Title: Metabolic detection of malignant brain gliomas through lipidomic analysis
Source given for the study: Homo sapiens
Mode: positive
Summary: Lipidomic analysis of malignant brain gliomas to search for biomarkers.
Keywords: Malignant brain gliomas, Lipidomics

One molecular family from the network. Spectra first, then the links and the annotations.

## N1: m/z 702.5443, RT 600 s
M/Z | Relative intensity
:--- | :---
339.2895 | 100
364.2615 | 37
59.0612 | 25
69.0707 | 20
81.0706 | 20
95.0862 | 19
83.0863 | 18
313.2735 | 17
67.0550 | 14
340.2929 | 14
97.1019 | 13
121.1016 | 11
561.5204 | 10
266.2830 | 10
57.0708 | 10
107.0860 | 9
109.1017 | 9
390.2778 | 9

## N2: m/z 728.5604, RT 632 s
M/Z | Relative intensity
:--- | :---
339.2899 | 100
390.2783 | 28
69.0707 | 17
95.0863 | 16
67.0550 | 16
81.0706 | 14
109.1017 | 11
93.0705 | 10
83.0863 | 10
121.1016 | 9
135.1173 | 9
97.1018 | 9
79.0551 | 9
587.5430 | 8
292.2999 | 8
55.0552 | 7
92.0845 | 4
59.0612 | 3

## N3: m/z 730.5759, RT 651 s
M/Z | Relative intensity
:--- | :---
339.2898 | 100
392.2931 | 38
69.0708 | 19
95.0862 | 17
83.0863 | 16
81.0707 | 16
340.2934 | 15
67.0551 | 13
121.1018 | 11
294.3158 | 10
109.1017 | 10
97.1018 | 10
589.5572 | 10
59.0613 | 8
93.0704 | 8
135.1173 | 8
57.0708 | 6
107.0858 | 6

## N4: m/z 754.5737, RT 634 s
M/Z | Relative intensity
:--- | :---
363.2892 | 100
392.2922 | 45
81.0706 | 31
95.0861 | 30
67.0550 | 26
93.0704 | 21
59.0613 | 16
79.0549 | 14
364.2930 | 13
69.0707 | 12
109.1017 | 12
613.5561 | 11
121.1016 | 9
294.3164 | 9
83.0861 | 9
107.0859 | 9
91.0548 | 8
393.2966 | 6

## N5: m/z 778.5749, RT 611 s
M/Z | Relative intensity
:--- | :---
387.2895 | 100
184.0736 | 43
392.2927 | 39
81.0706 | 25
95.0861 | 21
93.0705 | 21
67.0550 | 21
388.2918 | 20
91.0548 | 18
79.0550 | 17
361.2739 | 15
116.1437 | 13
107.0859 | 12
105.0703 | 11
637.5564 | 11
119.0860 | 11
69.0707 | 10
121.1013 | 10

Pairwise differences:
N3 vs N1: delta m/z 28.0316, +C2H4
N3 vs N2: delta m/z 2.0155, +H2
N4 vs N3: delta m/z 23.9978, +C2
N5 vs N4: delta m/z 24.0012, +C2

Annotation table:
N3: Fragments: 392.2931 C20H43NO4P+, 339.2898 C21H39O3+, 95.0862 C7H11+, 83.0863 C6H11+, 81.0707 C6H9+, 69.0708 C5H9+. Lipid PE O-36:2 (C41H80NO7P, [M+H]+); chains and positions are not fixed.
N1: Main product ions: 364.2615 C18H39NO4P+, 339.2895 C21H39O3+, 69.0707 C5H9+. Composition C39H77NO7P+; not identified further.
N2: C41H79NO7P+; most likely C41H78NO7P as [M+H]+. No structure assigned. Class: Glycerophospholipids.
N4: Fragment formulas: 392.2922 C20H43NO4P+, 363.2892 C23H39O3+, 95.0861 C7H11+, 81.0706 C6H9+. Lipid PE O-38:4 (C43H80NO7P, [M+H]+); chains and positions are not fixed.
N5: Composition C45H81NO7P+; not identified further.
